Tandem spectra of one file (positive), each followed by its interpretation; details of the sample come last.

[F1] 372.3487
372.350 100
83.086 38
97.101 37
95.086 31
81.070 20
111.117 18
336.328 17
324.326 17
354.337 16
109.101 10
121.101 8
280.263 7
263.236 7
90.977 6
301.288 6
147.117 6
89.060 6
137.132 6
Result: Composition C22H46NO3+; not identified further. Confidence 0.99. It comes off at 5.2 min.
Assigned peaks: m/z 81.070 C6H9+; m/z 83.086 C6H11+; m/z 95.086 C7H11+; m/z 97.101 C7H13+; m/z 109.101 C8H13+; m/z 111.117 C8H15+; m/z 121.101 C9H13+; m/z 137.132 C10H17+; m/z 147.117 C11H15+; m/z 301.288 C22H37+ (loss of H9NO3); m/z 324.326 C21H42NO+ (loss of CH4O2); m/z 336.328 C22H42NO+ (loss of 2 H2O); m/z 354.337 C22H44NO2+ (loss of H2O); m/z 372.350 C22H46NO3+ precursor

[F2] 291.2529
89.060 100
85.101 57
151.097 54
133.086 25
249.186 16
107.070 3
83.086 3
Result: C16H35O4+; most likely C16H34O4 as [M+H]+. No structure assigned. Likely class: Organooxygen compounds. Confidence 0.99. It comes off at 5.1 min.
Ranked candidates for C16H34O4 [M+H]+: 2-[2-(2-decoxyethoxy)ethoxy]ethanol, CCCCCCCCCCOCCOCCOCCO (30%); 2-[2-[2-(8-methylnonoxy)ethoxy]ethoxy]ethanol, CC(C)CCCCCCCOCCOCCOCCO (16%); 2-[2-[2-(7-methylnonoxy)ethoxy]ethoxy]ethanol, CCC(C)CCCCCCOCCOCCOCCO (6%); 2-[2-[2-(3-methylnonoxy)ethoxy]ethoxy]ethanol, CCCCCCC(C)CCOCCOCCOCCO (6%); other (42%)
Assigned peaks: m/z 85.101 C6H13+; m/z 151.097 C6H15O4+

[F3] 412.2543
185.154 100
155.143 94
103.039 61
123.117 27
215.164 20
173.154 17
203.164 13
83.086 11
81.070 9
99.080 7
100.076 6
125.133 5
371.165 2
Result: C18H38NO9+; most likely C18H34O9 as [M+NH4]+. No structure assigned. Confidence 0.96. It comes off at 5.3 min.
Assigned peaks: m/z 81.070 C6H9+; m/z 83.086 C6H11+; m/z 99.080 C6H11O+; m/z 103.039 C4H7O3+; m/z 123.117 C9H15+; m/z 125.133 C9H17+; m/z 155.143 C10H19O+; m/z 173.154 C10H21O2+; m/z 185.154 C11H21O2+; m/z 203.164 C11H23O3+; m/z 215.164 C12H23O3+

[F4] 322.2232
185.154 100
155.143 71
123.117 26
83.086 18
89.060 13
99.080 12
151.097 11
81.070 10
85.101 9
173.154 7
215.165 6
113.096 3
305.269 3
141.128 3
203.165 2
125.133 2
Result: C15H32NO6+; most likely C15H28O6 as [M+NH4]+. No structure assigned. Confidence 0.97. It comes off at 5.2 min.
Ranked candidates for C15H28O6 [M+NH4]+: 9-(acetyloxymethoxy)nonoxymethyl acetate, CC(=O)OCOCCCCCCCCCOCOC(C)=O (16%); other (84%)
Assigned peaks: m/z 81.070 C6H9+; m/z 83.086 C6H11+; m/z 85.101 C6H13+; m/z 89.060 C4H9O2+; m/z 99.080 C6H11O+; m/z 123.117 C9H15+; m/z 151.097 C6H15O4+; m/z 155.143 C10H19O+; m/z 173.154 C10H21O2+; m/z 185.154 C11H21O2+; m/z 215.165 C12H23O3+

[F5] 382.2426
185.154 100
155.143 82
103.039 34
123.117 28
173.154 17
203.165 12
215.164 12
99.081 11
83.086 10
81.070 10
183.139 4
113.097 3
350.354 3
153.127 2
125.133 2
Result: C17H36NO8+; most likely C17H32O8 as [M+NH4]+. No structure assigned. Confidence 0.96. It comes off at 5.3 min.
Assigned peaks: m/z 81.070 C6H9+; m/z 83.086 C6H11+; m/z 99.081 C6H11O+; m/z 103.039 C4H7O3+; m/z 123.117 C9H15+; m/z 155.143 C10H19O+; m/z 173.154 C10H21O2+; m/z 185.154 C11H21O2+; m/z 203.165 C11H23O3+; m/z 215.164 C12H23O3+

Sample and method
Acquired on: Q-Exactive
Study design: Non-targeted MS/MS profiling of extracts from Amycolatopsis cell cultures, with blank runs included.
Method: Q-Exactive LC-MS/MS
Run type: blank
Title: Amycolatopsis Extracts
Repository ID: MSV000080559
